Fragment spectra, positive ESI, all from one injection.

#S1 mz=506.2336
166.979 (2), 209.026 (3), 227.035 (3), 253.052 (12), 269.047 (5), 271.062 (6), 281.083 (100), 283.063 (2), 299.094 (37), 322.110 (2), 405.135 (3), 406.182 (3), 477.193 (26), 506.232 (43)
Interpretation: No annotation. Eluted at 311 s.

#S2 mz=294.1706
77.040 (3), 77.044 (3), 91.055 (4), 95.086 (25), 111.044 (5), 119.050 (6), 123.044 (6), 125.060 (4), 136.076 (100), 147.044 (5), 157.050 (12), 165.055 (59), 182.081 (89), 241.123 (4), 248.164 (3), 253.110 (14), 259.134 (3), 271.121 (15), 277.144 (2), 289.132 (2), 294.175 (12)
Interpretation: The ion is C16H24NO4+. Likely class: Carboxylic acids and derivatives. Eluted at 306 s.
Fragment ions: m/z 95.086 C7H11+ | m/z 111.044 C6H7O2+ | m/z 119.050 C8H7O+ | m/z 123.044 C7H7O2+ | m/z 125.060 C7H9O2+ | m/z 136.076 C8H10NO+ | m/z 147.044 C9H7O2+ | m/z 157.050 C7H9O4+ | m/z 165.055 C9H9O3+ | m/z 182.081 C9H12NO3+

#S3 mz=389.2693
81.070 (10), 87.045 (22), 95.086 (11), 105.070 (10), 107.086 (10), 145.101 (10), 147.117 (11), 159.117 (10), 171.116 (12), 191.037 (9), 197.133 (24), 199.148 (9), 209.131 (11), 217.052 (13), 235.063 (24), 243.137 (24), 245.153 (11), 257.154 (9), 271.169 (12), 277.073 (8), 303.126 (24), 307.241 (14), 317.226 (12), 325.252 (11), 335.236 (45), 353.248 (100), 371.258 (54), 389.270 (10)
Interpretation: The ion is C24H37O4+. Likely class: Steroids and steroid derivatives. Eluted at 313 s.
Fragment ions: m/z 81.070 C6H9+ | m/z 87.045 C4H7O2+ | m/z 95.086 C7H11+ | m/z 105.070 C8H9+ | m/z 107.086 C8H11+ | m/z 145.101 C11H13+ | m/z 147.117 C11H15+ | m/z 159.117 C12H15+ | m/z 171.116 C13H15+ | m/z 197.133 C15H17+ | m/z 199.148 C15H19+ | m/z 243.137 C16H19O2+ | m/z 245.153 C16H21O2+ | m/z 257.154 C17H21O2+ | m/z 271.169 C18H23O2+ | m/z 307.241 C23H31+ loss of CH6O4 | m/z 317.226 C24H29+ loss of H8O4 | m/z 325.252 C23H33O+ loss of CH2O2 + H2O | m/z 335.236 C24H31O+ loss of 3 H2O | m/z 353.248 C24H33O2+ loss of 2 H2O | m/z 371.258 C24H35O3+ loss of H2O | m/z 389.270 C24H37O4+ precursor

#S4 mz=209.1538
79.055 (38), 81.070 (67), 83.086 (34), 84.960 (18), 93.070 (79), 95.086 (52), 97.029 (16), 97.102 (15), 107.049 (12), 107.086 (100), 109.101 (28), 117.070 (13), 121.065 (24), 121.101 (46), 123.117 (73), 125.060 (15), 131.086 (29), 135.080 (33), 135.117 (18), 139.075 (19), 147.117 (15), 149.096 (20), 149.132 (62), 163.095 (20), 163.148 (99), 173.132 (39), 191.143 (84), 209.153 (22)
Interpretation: The ion is C13H21O2+. Eluted at 308 s.
Fragment ions: m/z 79.055 C6H7+ | m/z 81.070 C6H9+ | m/z 83.086 C6H11+ | m/z 93.070 C7H9+ | m/z 95.086 C7H11+ | m/z 97.029 C5H5O2+ | m/z 97.102 C7H13+ | m/z 107.049 C7H7O+ | m/z 107.086 C8H11+ | m/z 109.101 C8H13+ | m/z 121.065 C8H9O+ loss of C5H12O | m/z 121.101 C9H13+ loss of C4H8O2 | m/z 123.117 C9H15+ loss of C4H6O2 | m/z 125.060 C7H9O2+ loss of C6H12 | m/z 131.086 C10H11+ loss of C3H10O2 | m/z 135.080 C9H11O+ loss of C4H10O | m/z 135.117 C10H15+ loss of C3H6O2 | m/z 139.075 C8H11O2+ loss of C5H10 | m/z 147.117 C11H15+ loss of C2H6O2 | m/z 149.096 C10H13O+ loss of C3H8O | m/z 149.132 C11H17+ loss of C2H4O2 | m/z 163.148 C12H19+ loss of CH2O2 | m/z 173.132 C13H17+ loss of 2 H2O | m/z 191.143 C13H19O+ loss of H2O | m/z 209.153 C13H21O2+ precursor

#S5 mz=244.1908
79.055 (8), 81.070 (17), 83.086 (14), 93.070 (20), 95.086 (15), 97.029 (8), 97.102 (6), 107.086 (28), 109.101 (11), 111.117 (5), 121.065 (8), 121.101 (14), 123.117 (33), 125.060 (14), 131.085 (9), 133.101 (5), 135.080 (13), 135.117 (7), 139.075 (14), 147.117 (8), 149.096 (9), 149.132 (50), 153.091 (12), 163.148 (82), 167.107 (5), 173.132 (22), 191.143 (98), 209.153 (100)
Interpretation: Ion C13H26NO3+, likely [M+NH4]+ of C13H22O3; structure open. Eluted at 309 s.
Fragment ions: m/z 79.055 C6H7+ | m/z 81.070 C6H9+ | m/z 83.086 C6H11+ | m/z 93.070 C7H9+ | m/z 95.086 C7H11+ | m/z 97.029 C5H5O2+ | m/z 97.102 C7H13+ | m/z 107.086 C8H11+ | m/z 109.101 C8H13+ | m/z 111.117 C8H15+ | m/z 121.065 C8H9O+ | m/z 121.101 C9H13+ | m/z 123.117 C9H15+ | m/z 125.060 C7H9O2+ | m/z 131.085 C10H11+ | m/z 133.101 C10H13+ | m/z 135.117 C10H15+ | m/z 147.117 C11H15+ loss of C2H11NO3 | m/z 149.096 C10H13O+ loss of C3H13NO2 | m/z 149.132 C11H17+ loss of C2H9NO3 | m/z 163.148 C12H19+ loss of CH7NO3 | m/z 167.107 C10H15O2+ loss of C3H11NO | m/z 173.132 C13H17+ loss of H9NO3 | m/z 191.143 C13H19O+ loss of 2 H2O + NH3 | m/z 209.153 C13H21O2+ loss of H2O + NH3

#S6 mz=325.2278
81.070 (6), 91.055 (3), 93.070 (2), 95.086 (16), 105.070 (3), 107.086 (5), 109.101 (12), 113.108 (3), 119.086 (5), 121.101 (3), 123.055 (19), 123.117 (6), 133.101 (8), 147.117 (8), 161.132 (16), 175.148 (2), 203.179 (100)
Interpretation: Ion formula probably C21H29N2O+. Eluted at 279 s.
Fragment ions: m/z 81.070 C6H9+ | m/z 95.086 C7H11+ | m/z 107.086 C8H11+ | m/z 109.101 C8H13+ | m/z 119.086 C9H11+ | m/z 123.055 C6H7N2O+ | m/z 123.117 C9H15+ | m/z 133.101 C10H13+ | m/z 147.117 C11H15+ | m/z 161.132 C12H17+ | m/z 203.179 C15H23+

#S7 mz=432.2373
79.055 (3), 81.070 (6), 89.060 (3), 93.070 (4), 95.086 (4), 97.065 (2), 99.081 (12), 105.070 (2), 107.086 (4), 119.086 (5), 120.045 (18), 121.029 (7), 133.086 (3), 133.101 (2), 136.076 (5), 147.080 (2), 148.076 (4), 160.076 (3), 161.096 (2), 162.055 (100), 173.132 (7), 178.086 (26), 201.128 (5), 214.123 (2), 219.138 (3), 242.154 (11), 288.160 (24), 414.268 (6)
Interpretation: Ion C24H34NO6+, likely [M+H]+ of C24H33NO6; structure open. Likely class: Fatty Acyls. Eluted at 305 s.
Ranked candidates for C24H33NO6 [M+H]+: CC(=O)Nc1ccc(C(=O)CC(O)C(C)CC(C)C(O)C(C)C=CC=CC(=O)O)cc1 (in silico): 0.15 | none of these: 0.85
Fragment ions: m/z 81.070 C6H9+ | m/z 93.070 C7H9+ | m/z 95.086 C7H11+ | m/z 99.081 C6H11O+ | m/z 119.086 C9H11+ | m/z 120.045 C7H6NO+ | m/z 121.029 C7H5O2+ | m/z 136.076 C8H10NO+ | m/z 162.055 C9H8NO2+ | m/z 173.132 C13H17+ | m/z 178.086 C10H12NO2+ | m/z 201.128 C14H17O+ | m/z 242.154 C16H20NO+ | m/z 288.160 C17H22NO3+

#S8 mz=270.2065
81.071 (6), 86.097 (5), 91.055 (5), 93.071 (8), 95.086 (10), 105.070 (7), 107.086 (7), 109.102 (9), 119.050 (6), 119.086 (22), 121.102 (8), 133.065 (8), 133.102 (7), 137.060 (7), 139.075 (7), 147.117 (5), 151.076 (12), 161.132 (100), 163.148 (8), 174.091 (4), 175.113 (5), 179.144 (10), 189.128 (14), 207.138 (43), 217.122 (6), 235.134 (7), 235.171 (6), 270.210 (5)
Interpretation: Ion C15H28NO3+, likely [M+NH4]+ of C15H24O3; structure open. Eluted at 306 s.
Fragment ions: m/z 81.071 C6H9+ | m/z 91.055 C7H7+ | m/z 93.071 C7H9+ | m/z 95.086 C7H11+ | m/z 105.070 C8H9+ | m/z 107.086 C8H11+ | m/z 109.102 C8H13+ | m/z 119.050 C8H7O+ | m/z 119.086 C9H11+ | m/z 121.102 C9H13+ | m/z 133.065 C9H9O+ | m/z 133.102 C10H13+ | m/z 137.060 C8H9O2+ | m/z 139.075 C8H11O2+ | m/z 147.117 C11H15+ | m/z 161.132 C12H17+ | m/z 163.148 C12H19+ | m/z 179.144 C12H19O+ loss of C3H9NO2 | m/z 189.128 C13H17O+ loss of C2H11NO2 | m/z 207.138 C13H19O2+ loss of C2H9NO

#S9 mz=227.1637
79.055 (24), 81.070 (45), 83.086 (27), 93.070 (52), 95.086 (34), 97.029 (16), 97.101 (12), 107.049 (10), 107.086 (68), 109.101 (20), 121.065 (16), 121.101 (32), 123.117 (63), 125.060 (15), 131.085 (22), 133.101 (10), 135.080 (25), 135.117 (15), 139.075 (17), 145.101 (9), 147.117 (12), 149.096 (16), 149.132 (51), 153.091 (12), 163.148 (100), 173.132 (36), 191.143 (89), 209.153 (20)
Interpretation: The ion is C13H23O3+. Eluted at 318 s.
Fragment ions: m/z 79.055 C6H7+ | m/z 81.070 C6H9+ | m/z 83.086 C6H11+ | m/z 93.070 C7H9+ | m/z 95.086 C7H11+ | m/z 97.029 C5H5O2+ | m/z 97.101 C7H13+ | m/z 107.049 C7H7O+ | m/z 107.086 C8H11+ | m/z 109.101 C8H13+ | m/z 121.065 C8H9O+ | m/z 121.101 C9H13+ | m/z 123.117 C9H15+ | m/z 125.060 C7H9O2+ | m/z 131.085 C10H11+ loss of C3H12O3 | m/z 133.101 C10H13+ loss of C3H10O3 | m/z 135.117 C10H15+ loss of C3H8O3 | m/z 139.075 C8H11O2+ loss of C5H12O | m/z 145.101 C11H13+ loss of C2H10O3 | m/z 147.117 C11H15+ loss of C2H8O3 | m/z 149.096 C10H13O+ loss of C3H10O2 | m/z 149.132 C11H17+ loss of C2H6O3 | m/z 153.091 C9H13O2+ loss of C4H10O | m/z 163.148 C12H19+ loss of CH2O2 + H2O | m/z 173.132 C13H17+ loss of 3 H2O | m/z 191.143 C13H19O+ loss of 2 H2O | m/z 209.153 C13H21O2+ loss of H2O

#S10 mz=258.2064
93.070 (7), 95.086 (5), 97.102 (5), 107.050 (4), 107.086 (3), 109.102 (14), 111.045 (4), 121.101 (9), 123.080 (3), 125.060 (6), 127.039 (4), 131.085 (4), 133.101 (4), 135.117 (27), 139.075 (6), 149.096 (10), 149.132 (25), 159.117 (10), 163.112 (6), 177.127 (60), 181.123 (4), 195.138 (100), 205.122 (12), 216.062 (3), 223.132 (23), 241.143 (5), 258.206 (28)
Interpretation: The ion is C14H28NO3+. Eluted at 281 s.
Fragment ions: m/z 93.070 C7H9+ | m/z 95.086 C7H11+ | m/z 97.102 C7H13+ | m/z 109.102 C8H13+ | m/z 111.045 C6H7O2+ | m/z 121.101 C9H13+ | m/z 125.060 C7H9O2+ | m/z 127.039 C6H7O3+ | m/z 135.117 C10H15+ | m/z 139.075 C8H11O2+ | m/z 149.132 C11H17+ | m/z 159.117 C12H15+ loss of C2H13NO3 | m/z 163.112 C11H15O+ loss of C3H13NO2 | m/z 177.127 C12H17O+ loss of C2H11NO2 | m/z 195.138 C12H19O2+ loss of C2H9NO | m/z 258.206 C14H28NO3+ precursor

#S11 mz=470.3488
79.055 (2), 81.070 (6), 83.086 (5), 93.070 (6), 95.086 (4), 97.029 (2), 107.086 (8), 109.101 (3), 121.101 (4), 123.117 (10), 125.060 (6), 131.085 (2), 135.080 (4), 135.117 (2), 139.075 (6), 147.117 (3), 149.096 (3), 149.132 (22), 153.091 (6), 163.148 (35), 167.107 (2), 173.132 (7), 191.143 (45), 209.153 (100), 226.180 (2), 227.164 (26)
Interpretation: Ion C26H48NO6+, likely [M+NH4]+ of C26H44O6; structure open. Eluted at 318 s.
Fragment ions: m/z 81.070 C6H9+ | m/z 83.086 C6H11+ | m/z 93.070 C7H9+ | m/z 95.086 C7H11+ | m/z 107.086 C8H11+ | m/z 121.101 C9H13+ | m/z 123.117 C9H15+ | m/z 125.060 C7H9O2+ | m/z 139.075 C8H11O2+ | m/z 149.132 C11H17+ | m/z 153.091 C9H13O2+ | m/z 163.148 C12H19+ | m/z 173.132 C13H17+ | m/z 191.143 C13H19O+ | m/z 209.153 C13H21O2+ | m/z 227.164 C13H23O3+

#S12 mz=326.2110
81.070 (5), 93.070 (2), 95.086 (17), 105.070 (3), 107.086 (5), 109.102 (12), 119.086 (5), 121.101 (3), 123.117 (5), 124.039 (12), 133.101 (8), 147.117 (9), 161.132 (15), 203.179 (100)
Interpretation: Ion C21H28NO2+, likely [M+H]+ of C21H27NO2; structure open. Eluted at 307 s.
Ranked candidates for C21H27NO2 [M+H]+: C=CC1(C)CCC(C(=C)COC(=O)c2cccnc2)CC1C(=C)C: 0.06 | C=CC1(C)CCC(C(=C)C)CC1C(=C)COC(=O)c1cccnc1: 0.05 | C=CC1(C)CCC(C(=C)COC(=O)c2ccncc2)CC1C(=C)C: 0.04 | none of these: 0.85
Fragment ions: m/z 81.070 C6H9+ | m/z 95.086 C7H11+ | m/z 107.086 C8H11+ | m/z 109.102 C8H13+ | m/z 119.086 C9H11+ | m/z 123.117 C9H15+ | m/z 124.039 C6H6NO2+ | m/z 133.101 C10H13+ | m/z 147.117 C11H15+ | m/z 161.132 C12H17+ | m/z 203.179 C15H23+

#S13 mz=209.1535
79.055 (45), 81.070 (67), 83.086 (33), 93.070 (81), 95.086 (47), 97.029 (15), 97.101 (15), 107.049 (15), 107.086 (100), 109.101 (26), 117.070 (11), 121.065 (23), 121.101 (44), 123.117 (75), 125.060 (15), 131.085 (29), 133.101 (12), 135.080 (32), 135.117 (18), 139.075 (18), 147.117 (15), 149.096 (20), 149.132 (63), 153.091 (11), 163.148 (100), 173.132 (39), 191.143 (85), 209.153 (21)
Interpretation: The ion is C13H21O2+. Eluted at 319 s.
Fragment ions: m/z 79.055 C6H7+ | m/z 81.070 C6H9+ | m/z 83.086 C6H11+ | m/z 93.070 C7H9+ | m/z 95.086 C7H11+ | m/z 97.029 C5H5O2+ | m/z 97.101 C7H13+ | m/z 107.049 C7H7O+ | m/z 107.086 C8H11+ | m/z 109.101 C8H13+ | m/z 121.065 C8H9O+ loss of C5H12O | m/z 121.101 C9H13+ loss of C4H8O2 | m/z 123.117 C9H15+ loss of C4H6O2 | m/z 125.060 C7H9O2+ loss of C6H12 | m/z 131.085 C10H11+ loss of C3H10O2 | m/z 133.101 C10H13+ loss of C3H8O2 | m/z 135.080 C9H11O+ loss of C4H10O | m/z 135.117 C10H15+ loss of C3H6O2 | m/z 139.075 C8H11O2+ loss of C5H10 | m/z 147.117 C11H15+ loss of C2H6O2 | m/z 149.096 C10H13O+ loss of C3H8O | m/z 149.132 C11H17+ loss of C2H4O2 | m/z 153.091 C9H13O2+ loss of C4H8 | m/z 163.148 C12H19+ loss of CH2O2 | m/z 173.132 C13H17+ loss of 2 H2O | m/z 191.143 C13H19O+ loss of H2O | m/z 209.153 C13H21O2+ precursor

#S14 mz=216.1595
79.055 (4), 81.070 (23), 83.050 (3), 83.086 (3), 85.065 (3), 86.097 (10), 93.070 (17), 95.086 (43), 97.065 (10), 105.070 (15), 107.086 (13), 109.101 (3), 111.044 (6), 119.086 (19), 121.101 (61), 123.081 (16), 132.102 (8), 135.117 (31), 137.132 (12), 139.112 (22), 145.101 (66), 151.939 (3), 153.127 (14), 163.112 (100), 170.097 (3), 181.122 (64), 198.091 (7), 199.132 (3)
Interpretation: Ion C11H22NO3+, likely [M+NH4]+ of C11H18O3; structure open. Eluted at 286 s.
Ranked candidates for C11H18O3 [M+NH4]+: 5-(6-oxoheptyl)oxolan-2-one, CC(=O)CCCCCC1CCC(=O)O1: 0.30 | undecane-2,5,10-trione, CC(=O)CCCCC(=O)CCC(C)=O: 0.12 | CC(=O)CCCCC1OC(=O)CC1C (in silico): 0.04 | none of these: 0.54
Fragment ions: m/z 79.055 C6H7+ | m/z 81.070 C6H9+ | m/z 93.070 C7H9+ | m/z 95.086 C7H11+ | m/z 97.065 C6H9O+ | m/z 105.070 C8H9+ | m/z 107.086 C8H11+ | m/z 111.044 C6H7O2+ | m/z 119.086 C9H11+ loss of C2H11NO3 | m/z 121.101 C9H13+ loss of C2H9NO3 | m/z 123.081 C8H11O+ loss of C3H11NO2 | m/z 135.117 C10H15+ loss of CH7NO3 | m/z 137.132 C10H17+ loss of CH5NO3 | m/z 139.112 C9H15O+ loss of C2H7NO2 | m/z 145.101 C11H13+ loss of H9NO3 | m/z 153.127 C10H17O+ loss of CH5NO2 | m/z 163.112 C11H15O+ loss of 2 H2O + NH3 | m/z 181.122 C11H17O2+ loss of H2O + NH3

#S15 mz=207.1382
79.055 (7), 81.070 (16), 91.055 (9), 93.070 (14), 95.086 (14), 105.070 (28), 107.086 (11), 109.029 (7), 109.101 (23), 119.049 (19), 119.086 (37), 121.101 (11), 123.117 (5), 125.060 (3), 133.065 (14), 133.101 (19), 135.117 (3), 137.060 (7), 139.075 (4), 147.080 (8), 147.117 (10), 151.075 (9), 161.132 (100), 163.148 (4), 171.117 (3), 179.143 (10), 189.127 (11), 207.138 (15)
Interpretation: The ion is C13H19O2+. Eluted at 301 s.
Fragment ions: m/z 79.055 C6H7+ | m/z 81.070 C6H9+ | m/z 91.055 C7H7+ | m/z 93.070 C7H9+ | m/z 95.086 C7H11+ | m/z 105.070 C8H9+ | m/z 107.086 C8H11+ | m/z 109.029 C6H5O2+ loss of C7H14 | m/z 109.101 C8H13+ loss of C5H6O2 | m/z 119.049 C8H7O+ loss of C5H12O | m/z 119.086 C9H11+ loss of C4H8O2 | m/z 121.101 C9H13+ loss of C4H6O2 | m/z 123.117 C9H15+ loss of C4H4O2 | m/z 133.065 C9H9O+ loss of C4H10O | m/z 133.101 C10H13+ loss of C3H6O2 | m/z 137.060 C8H9O2+ loss of C5H10 | m/z 139.075 C8H11O2+ loss of C5H8 | m/z 147.080 C10H11O+ loss of C3H8O | m/z 147.117 C11H15+ loss of C2H4O2 | m/z 151.075 C9H11O2+ loss of C4H8 | m/z 161.132 C12H17+ loss of CH2O2 | m/z 163.148 C12H19+ loss of CO2 | m/z 179.143 C12H19O+ loss of CO | m/z 189.127 C13H17O+ loss of H2O | m/z 207.138 C13H19O2+ precursor

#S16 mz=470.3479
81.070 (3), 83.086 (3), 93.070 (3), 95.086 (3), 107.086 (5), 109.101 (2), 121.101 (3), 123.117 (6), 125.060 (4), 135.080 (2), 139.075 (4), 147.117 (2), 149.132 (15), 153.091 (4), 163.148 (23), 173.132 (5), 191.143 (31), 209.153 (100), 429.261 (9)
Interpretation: Ion C26H48NO6+, likely [M+NH4]+ of C26H44O6; structure open. Eluted at 312 s.
Fragment ions: m/z 107.086 C8H11+ | m/z 123.117 C9H15+ | m/z 149.132 C11H17+ | m/z 163.148 C12H19+ | m/z 173.132 C13H17+ | m/z 191.143 C13H19O+ | m/z 209.153 C13H21O2+

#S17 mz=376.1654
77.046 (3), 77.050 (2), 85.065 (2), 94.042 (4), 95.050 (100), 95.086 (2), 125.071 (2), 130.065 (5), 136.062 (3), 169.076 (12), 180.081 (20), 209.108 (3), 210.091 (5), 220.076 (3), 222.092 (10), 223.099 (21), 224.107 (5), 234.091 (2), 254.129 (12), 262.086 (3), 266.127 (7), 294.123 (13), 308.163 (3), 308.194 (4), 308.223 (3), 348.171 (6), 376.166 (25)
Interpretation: The ion is C22H22N3O3+. This ion alone may not settle the call. Eluted at 276 s.
Fragment ions: m/z 95.050 C6H7O+ | m/z 130.065 C9H8N+ | m/z 169.076 C11H9N2+ | m/z 180.081 C13H10N+ | m/z 210.091 C14H12NO+ | m/z 222.092 C15H12NO+ | m/z 223.099 C15H13NO+• | m/z 224.107 C15H14NO+ | m/z 254.129 C15H16N3O+ | m/z 294.123 C17H16N3O2+ loss of C5H6O | m/z 348.171 C21H22N3O2+ loss of CO | m/z 376.166 C22H22N3O3+ precursor

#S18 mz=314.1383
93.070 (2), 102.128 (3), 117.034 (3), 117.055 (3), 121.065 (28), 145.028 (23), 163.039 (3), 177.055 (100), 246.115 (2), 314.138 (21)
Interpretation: C18H19NO4, seen as [M+H]+. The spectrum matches feruloyltyramine, COc1cc(C=CC(=O)NCCc2ccc(O)cc2)ccc1O (MSI level 2). Eluted at 279 s.
Fragment ions: m/z 93.070 C7H9+ | m/z 117.034 C8H5O+ | m/z 121.065 C8H9O+ (piece *CCc1ccc(O)cc1) | m/z 145.028 C9H5O2+ | m/z 177.055 C10H9O3+ feruloyl acylium | m/z 314.138 C18H20NO4+ precursor

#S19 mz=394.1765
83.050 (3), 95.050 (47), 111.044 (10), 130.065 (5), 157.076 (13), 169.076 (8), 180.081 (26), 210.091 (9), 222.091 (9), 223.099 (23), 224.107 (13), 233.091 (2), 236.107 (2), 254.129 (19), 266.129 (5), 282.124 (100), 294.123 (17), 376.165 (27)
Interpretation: Ion C22H24N3O4+, likely [M+H]+ of C22H23N3O4; structure open. Eluted at 275 s.
Fragment ions: m/z 95.050 C6H7O+ | m/z 111.044 C6H7O2+ | m/z 130.065 C9H8N+ | m/z 157.076 C10H9N2+ | m/z 169.076 C11H9N2+ | m/z 180.081 C13H10N+ | m/z 210.091 C14H12NO+ | m/z 222.091 C15H12NO+ | m/z 223.099 C15H13NO+• | m/z 224.107 C15H14NO+ | m/z 254.129 C15H16N3O+ | m/z 266.129 C16H16N3O+ | m/z 282.124 C16H16N3O2+ | m/z 294.123 C17H16N3O2+ | m/z 376.165 C22H22N3O3+ loss of H2O

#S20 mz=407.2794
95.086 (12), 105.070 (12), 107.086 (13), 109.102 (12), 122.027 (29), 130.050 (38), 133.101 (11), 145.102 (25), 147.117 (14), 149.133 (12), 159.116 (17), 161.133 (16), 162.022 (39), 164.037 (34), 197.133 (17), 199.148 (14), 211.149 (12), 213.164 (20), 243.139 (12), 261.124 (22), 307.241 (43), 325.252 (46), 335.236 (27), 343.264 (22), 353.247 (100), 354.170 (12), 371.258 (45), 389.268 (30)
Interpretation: Ion C24H39O5+, likely [M+H]+ of C24H38O5; structure open. Eluted at 293 s.
Ranked candidates for C24H38O5 [M+H]+: 3-alpha-7-beta-12-keto, CC(CCC(=O)O)C1CCC2C3C(O)CC4CC(O)CCC4(C)C3CC(=O)C12C: 0.13 | CC(CCC(=O)O)C1CCC2C3CCC4CC(O)CCC4(C)C3C(O)C(=O)C12C: 0.11 | 3alpha,9alpha-Dihydroxy-11-oxo-5beta-cholan-24-oic Acid, CC(CCC(=O)O)C1CCC2C3CCC4CC(O)CCC4(C)C3(O)C(=O)CC12C: 0.05 | CC(CCC(=O)O)C1CC(=O)C2C3CCC4CC(O)CCC4(C)C3CC(O)C12C: 0.03 | none of these: 0.68
Fragment ions: m/z 95.086 C7H11+ | m/z 105.070 C8H9+ | m/z 107.086 C8H11+ | m/z 109.102 C8H13+ | m/z 133.101 C10H13+ | m/z 145.102 C11H13+ | m/z 147.117 C11H15+ | m/z 149.133 C11H17+ | m/z 159.116 C12H15+ | m/z 161.133 C12H17+ | m/z 197.133 C15H17+ | m/z 199.148 C15H19+ | m/z 211.149 C16H19+ | m/z 213.164 C16H21+ | m/z 307.241 C23H31+ | m/z 325.252 C23H33O+ loss of CH6O4 | m/z 335.236 C24H31O+ loss of H8O4 | m/z 343.264 C23H35O2+ loss of CH2O2 + H2O | m/z 353.247 C24H33O2+ loss of 3 H2O | m/z 371.258 C24H35O3+ loss of 2 H2O | m/z 389.268 C24H37O4+ loss of H2O

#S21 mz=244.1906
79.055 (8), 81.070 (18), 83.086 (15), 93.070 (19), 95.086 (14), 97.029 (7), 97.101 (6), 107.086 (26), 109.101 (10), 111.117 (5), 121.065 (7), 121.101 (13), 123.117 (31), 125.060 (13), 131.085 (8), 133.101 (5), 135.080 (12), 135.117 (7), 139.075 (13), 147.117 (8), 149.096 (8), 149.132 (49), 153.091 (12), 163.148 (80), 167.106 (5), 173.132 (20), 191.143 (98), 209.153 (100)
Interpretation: Ion C13H26NO3+, likely [M+NH4]+ of C13H22O3; structure open. Eluted at 314 s.
Fragment ions: m/z 79.055 C6H7+ | m/z 81.070 C6H9+ | m/z 83.086 C6H11+ | m/z 93.070 C7H9+ | m/z 95.086 C7H11+ | m/z 97.029 C5H5O2+ | m/z 97.101 C7H13+ | m/z 107.086 C8H11+ | m/z 109.101 C8H13+ | m/z 111.117 C8H15+ | m/z 121.065 C8H9O+ | m/z 121.101 C9H13+ | m/z 123.117 C9H15+ | m/z 125.060 C7H9O2+ | m/z 131.085 C10H11+ | m/z 133.101 C10H13+ | m/z 135.117 C10H15+ | m/z 147.117 C11H15+ loss of C2H11NO3 | m/z 149.096 C10H13O+ loss of C3H13NO2 | m/z 149.132 C11H17+ loss of C2H9NO3 | m/z 163.148 C12H19+ loss of CH7NO3 | m/z 167.106 C10H15O2+ loss of C3H11NO | m/z 173.132 C13H17+ loss of H9NO3 | m/z 191.143 C13H19O+ loss of 2 H2O + NH3 | m/z 209.153 C13H21O2+ loss of H2O + NH3

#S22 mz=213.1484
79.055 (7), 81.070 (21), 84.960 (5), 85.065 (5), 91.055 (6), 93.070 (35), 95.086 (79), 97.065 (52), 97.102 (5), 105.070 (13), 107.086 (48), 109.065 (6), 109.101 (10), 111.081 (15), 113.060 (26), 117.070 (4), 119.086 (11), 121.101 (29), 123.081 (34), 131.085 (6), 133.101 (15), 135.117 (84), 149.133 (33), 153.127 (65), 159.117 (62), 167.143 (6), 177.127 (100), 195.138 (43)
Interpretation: The ion is C12H21O3+. Eluted at 315 s.
Fragment ions: m/z 79.055 C6H7+ | m/z 81.070 C6H9+ | m/z 85.065 C5H9O+ | m/z 91.055 C7H7+ | m/z 93.070 C7H9+ | m/z 95.086 C7H11+ | m/z 97.065 C6H9O+ | m/z 97.102 C7H13+ | m/z 105.070 C8H9+ | m/z 107.086 C8H11+ | m/z 109.065 C7H9O+ | m/z 109.101 C8H13+ | m/z 111.081 C7H11O+ | m/z 113.060 C6H9O2+ | m/z 117.070 C9H9+ loss of C3H12O3 | m/z 119.086 C9H11+ loss of C3H10O3 | m/z 121.101 C9H13+ loss of C3H8O3 | m/z 123.081 C8H11O+ loss of C4H10O2 | m/z 131.085 C10H11+ loss of C2H10O3 | m/z 133.101 C10H13+ loss of C2H8O3 | m/z 135.117 C10H15+ loss of C2H6O3 | m/z 149.133 C11H17+ loss of CH2O2 + H2O | m/z 153.127 C10H17O+ loss of C2H4O2 | m/z 159.117 C12H15+ loss of 3 H2O | m/z 167.143 C11H19O+ loss of CH2O2 | m/z 177.127 C12H17O+ loss of 2 H2O | m/z 195.138 C12H19O2+ loss of H2O

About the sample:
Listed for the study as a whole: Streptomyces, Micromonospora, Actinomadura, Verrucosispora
MS platform: Q Exactive
Extract: ethyl acetate
Material: bacterial culture crude extract
Time: 7 days
Strain: PTE-049
Method: Q Exactive, C18, positive mode
Medium: medium A1
Data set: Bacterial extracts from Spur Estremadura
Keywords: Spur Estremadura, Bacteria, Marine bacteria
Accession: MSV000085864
